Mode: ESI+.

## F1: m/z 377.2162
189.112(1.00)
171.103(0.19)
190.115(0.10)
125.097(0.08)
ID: Composition C18H33O8+; not identified further. Likely class: Fatty Acyls. (p = 1.00). Retention time: 186 s.
Fragment ions: 189.112 C9H17O4+ | 171.103 C9H15O3+ | 125.097 C8H13O+

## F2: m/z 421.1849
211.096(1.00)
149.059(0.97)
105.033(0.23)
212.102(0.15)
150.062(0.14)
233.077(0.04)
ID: Composition C22H29O8+; not identified further. Likely class: Benzene and substituted derivatives. (p = 1.00). Retention time: 197 s.
Fragment ions: 211.096 C11H15O4+ | 149.059 C9H9O2+ | 105.033 C7H5O+

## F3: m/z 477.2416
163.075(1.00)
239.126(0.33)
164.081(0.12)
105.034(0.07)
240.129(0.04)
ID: Composition C26H37O8+; not identified further. Likely class: Benzene and substituted derivatives. (p = 0.99). Retention time: 241 s.
Fragment ions: 239.126 C13H19O4+ | 163.075 C10H11O2+ | 105.034 C7H5O+
Chance of each structure for C13H18O4 [2M+H]+: 0.30 1-(2-hydroxypropoxy)propan-2-yl benzoate, CC(O)COCC(C)OC(=O)c1ccccc1 | 0.12 3-(3-hydroxypropoxy)propyl benzoate, O=C(OCCCOCCCO)c1ccccc1 | 0.08 1-(1-hydroxypropan-2-yloxy)propan-2-yl benzoate, CC(CO)OCC(C)OC(=O)c1ccccc1 | 0.07 2-(2-hydroxypropoxy)propyl benzoate, CC(O)COC(C)COC(=O)c1ccccc1 | 0.43 not listed

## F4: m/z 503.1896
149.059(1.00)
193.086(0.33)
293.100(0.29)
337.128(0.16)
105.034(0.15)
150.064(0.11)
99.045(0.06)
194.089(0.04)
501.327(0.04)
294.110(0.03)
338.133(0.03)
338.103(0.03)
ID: C26H31O10+; most likely C26H30O10 as [M+H]+. No structure assigned. Likely class: Benzene and substituted derivatives. (p = 0.97). Retention time: 333 s.
Fragment ions: 337.128 C17H21O7+ | 293.100 C15H17O6+ | 193.086 C11H13O3+ | 149.059 C9H9O2+ | 105.034 C7H5O+ | 99.045 C5H7O2+
Chance of each structure for C26H30O10 [M+H]+: 0.22 O=C(CCC(=O)OCCOCCOC(=O)c1ccccc1)OCCOCCOC(=O)c1ccccc1 (in silico) | 0.78 not listed

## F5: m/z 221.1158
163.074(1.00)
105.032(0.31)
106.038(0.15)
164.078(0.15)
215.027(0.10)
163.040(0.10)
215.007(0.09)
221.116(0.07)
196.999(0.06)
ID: Composition C13H17O3+; not identified further. (p = 0.99). Retention time: 369 s.
Fragment ions: 221.116 C13H17O3+ precursor | 163.074 C10H11O2+ (C3H6O lost) | 163.040 C9H7O3+ (C4H10 lost) | 105.032 C7H5O+

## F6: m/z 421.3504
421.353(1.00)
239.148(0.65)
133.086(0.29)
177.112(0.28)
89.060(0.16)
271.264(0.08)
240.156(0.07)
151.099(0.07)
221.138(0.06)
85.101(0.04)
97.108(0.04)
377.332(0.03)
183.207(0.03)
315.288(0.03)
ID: Composition C23H49O6+; not identified further. Likely class: Organooxygen compounds. May be an in-source fragment. (p = 0.99). Retention time: 398 s.
Fragment ions: 421.353 C23H49O6+ precursor | 315.288 C19H39O3+ | 271.264 C17H35O2+ | 239.148 C10H23O6+ | 85.101 C6H13+

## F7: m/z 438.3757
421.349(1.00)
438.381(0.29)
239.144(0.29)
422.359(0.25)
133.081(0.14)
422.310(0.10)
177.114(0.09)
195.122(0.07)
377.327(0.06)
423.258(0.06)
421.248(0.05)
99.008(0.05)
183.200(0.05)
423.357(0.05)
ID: C23H52NO6+; most likely C23H48O6 as [M+NH4]+. No structure assigned. Likely class: Organooxygen compounds. (p = 0.91). Retention time: 407 s.
Fragment ions: 438.381 C23H52NO6+ precursor | 421.349 C23H49O6+ (NH3 lost) | 377.327 C21H45O5+ (C2H7NO lost) | 195.122 C8H19O5+ | 99.008 C4H3O3+
Chance of each structure for C23H48O6 [M+NH4]+: 0.37 2-[2-[2-[2-(2-tridecoxyethoxy)ethoxy]ethoxy]ethoxy]ethanol, CCCCCCCCCCCCCOCCOCCOCCOCCOCCO | 0.03 CCCCCCCCCCC(C)COCCOCCOCCOCCOCCO (in silico) | 0.60 not listed

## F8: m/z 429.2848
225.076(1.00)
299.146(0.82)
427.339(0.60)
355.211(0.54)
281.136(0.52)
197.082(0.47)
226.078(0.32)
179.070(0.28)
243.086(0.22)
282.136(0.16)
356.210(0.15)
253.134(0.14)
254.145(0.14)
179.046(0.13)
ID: C23H41O7+; most likely C23H40O7 as [M+H]+. No structure assigned. (p = 0.92). Retention time: 425 s.
Fragment ions: 355.211 C19H31O6+ (C4H10O lost) | 299.146 C15H23O6+ | 243.086 C11H15O6+ | 225.076 C11H13O5+ | 197.082 C10H13O4+ | 179.070 C10H11O3+

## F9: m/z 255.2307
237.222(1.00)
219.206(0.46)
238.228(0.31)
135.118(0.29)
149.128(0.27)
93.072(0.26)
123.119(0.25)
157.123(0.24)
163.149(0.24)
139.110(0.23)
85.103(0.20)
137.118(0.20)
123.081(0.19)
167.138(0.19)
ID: Composition C16H31O2+; not identified further. (p = 0.99). Retention time: 428 s.
Fragment ions: 237.222 C16H29O+ (H2O lost) | 157.123 C9H17O2+ (C7H14 lost) | 139.110 C9H15O+ | 135.118 C10H15+ | 123.081 C8H11O+ | 93.072 C7H9+ | 85.103 C6H13+

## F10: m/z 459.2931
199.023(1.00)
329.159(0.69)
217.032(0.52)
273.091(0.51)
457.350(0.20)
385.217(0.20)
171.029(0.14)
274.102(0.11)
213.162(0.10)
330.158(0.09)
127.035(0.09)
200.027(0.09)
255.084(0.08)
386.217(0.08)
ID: C24H43O8+; most likely C24H42O8 as [M+H]+. No structure assigned. Likely class: Carboxylic acids and derivatives. (p = 0.93). Retention time: 446 s.
Fragment ions: 329.159 C16H25O7+ | 217.032 C8H9O7+ | 213.162 C16H21+ | 199.023 C8H7O6+ | 171.029 C7H7O5+
Chance of each structure for C24H42O8 [M+H]+: 0.40 tetrabutyl butane-1,2,3,4-tetracarboxylate, CCCCOC(=O)CC(C(=O)OCCCC)C(CC(=O)OCCCC)C(=O)OCCCC | 0.10 tetrakis(2-methylpropyl) butane-1,2,3,4-tetracarboxylate, CC(C)COC(=O)CC(C(=O)OCC(C)C)C(CC(=O)OCC(C)C)C(=O)OCC(C)C | 0.04 tetrabutan-2-yl butane-1,2,3,4-tetracarboxylate, CCC(C)OC(=O)CC(C(=O)OC(C)CC)C(CC(=O)OC(C)CC)C(=O)OC(C)CC | 0.04 tetrabutyl butane-1,2,2,4-tetracarboxylate, CCCCOC(=O)CCC(CC(=O)OCCCC)(C(=O)OCCCC)C(=O)OCCCC | 0.42 not listed

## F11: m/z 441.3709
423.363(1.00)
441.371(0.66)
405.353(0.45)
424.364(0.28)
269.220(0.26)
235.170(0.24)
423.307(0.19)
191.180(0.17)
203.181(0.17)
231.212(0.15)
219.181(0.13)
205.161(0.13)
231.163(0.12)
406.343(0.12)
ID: Composition C30H49O2+; not identified further. (p = 0.99). Retention time: 453 s.
Fragment ions: 441.371 C30H49O2+ precursor | 423.363 C30H47O+ (H2O lost) | 405.353 C30H45+ (2 H2O lost) | 235.170 C15H23O2+ | 231.212 C17H27+ | 205.161 C14H21O+ | 203.181 C15H23+ | 191.180 C14H23+
Chance of each structure: 0.07 Protopanaxatriol, CC(C)=CCCC(C)(O)C1CCC2(C)C1C(O)CC1C3(C)CCC(O)C(C)(C)C3C(O)CC12C as [M+H-2H2O]+ | 0.04 rubiyunnanol B, CC(C)C1CC=C2C1(C)CCC1(C)C3C(=CCC21C)C1(C)CCC(O)C(C)(C)C1CC3O as [M+H]+ | 0.04 rubiyunnanol A, CC(C)C1CC(O)C2C1(C)CCC1(C)C3=CCC4C(C)(CCC(O)C4(C)C)C3=CCC21C as [M+H]+ | 0.85 not listed

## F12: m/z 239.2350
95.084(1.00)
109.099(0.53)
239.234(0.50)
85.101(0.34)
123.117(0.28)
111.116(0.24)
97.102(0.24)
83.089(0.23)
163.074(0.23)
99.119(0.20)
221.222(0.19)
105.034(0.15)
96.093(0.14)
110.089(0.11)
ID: Composition C16H31O+; not identified further. Likely class: Fatty Acyls. (p = 1.00). Retention time: 455 s.
Fragment ions: 123.117 C9H15+ | 111.116 C8H15+ | 109.099 C8H13+ | 97.102 C7H13+ | 95.084 C7H11+ | 85.101 C6H13+

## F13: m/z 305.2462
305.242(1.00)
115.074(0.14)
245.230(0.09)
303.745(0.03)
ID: Composition C18H34NaO2+; not identified further. Another ion of the same compound would help confirm this. (p = 0.96). Retention time: 463 s.
Fragment ions: 305.242 C18H34NaO2+ precursor | 115.074 C6H11O2+

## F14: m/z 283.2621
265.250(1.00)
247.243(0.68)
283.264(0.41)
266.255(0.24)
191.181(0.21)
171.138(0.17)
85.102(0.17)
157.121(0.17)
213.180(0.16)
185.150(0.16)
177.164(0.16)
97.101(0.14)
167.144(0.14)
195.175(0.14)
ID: Composition C18H35O2+; not identified further. (p = 1.00). Retention time: 463 s.
Fragment ions: 283.264 C18H35O2+ precursor | 265.250 C18H33O+ (H2O lost) | 247.243 C18H31+ (2 H2O lost) | 195.175 C13H23O+ (C5H12O lost) | 171.138 C10H19O2+ | 167.144 C11H19O+ | 157.121 C9H17O2+ | 97.101 C7H13+ | 85.102 C6H13+

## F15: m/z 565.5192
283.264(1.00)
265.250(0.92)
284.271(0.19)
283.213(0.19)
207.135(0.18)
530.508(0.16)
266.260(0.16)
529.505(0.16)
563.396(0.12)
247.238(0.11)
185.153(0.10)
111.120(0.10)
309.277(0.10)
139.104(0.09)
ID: Composition C36H69O4+; not identified further. (p = 1.00). Retention time: 464 s.
Fragment ions: 309.277 C20H37O2+ | 283.264 C18H35O2+ | 265.250 C18H33O+ | 185.153 C11H21O2+

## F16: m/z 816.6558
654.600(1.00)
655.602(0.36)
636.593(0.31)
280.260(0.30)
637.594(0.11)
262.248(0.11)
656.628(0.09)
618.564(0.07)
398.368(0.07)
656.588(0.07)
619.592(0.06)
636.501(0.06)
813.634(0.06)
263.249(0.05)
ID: C46H90NO10+; most likely C46H89NO10 as [M+H]+. No structure assigned. Likely class: Sphingolipids. (p = 0.91). Retention time: 579 s.
Fragment ions: 656.628 C44H82NO2+ | 656.588 C39H78NO6+ | 654.600 C40H80NO5+ | 636.593 C40H78NO4+ | 636.501 C34H70NO9+ | 618.564 C36H76NO6+ | 280.260 C18H34NO+

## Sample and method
Source given for the study: environmental samples
MS platform: maXis
Sample metadata: treatment: cadaver decomposition; material: soil swab near human cadaver; setting: temperate forest facility; method: reverse phase C18, positive ESI, maXis II
Study: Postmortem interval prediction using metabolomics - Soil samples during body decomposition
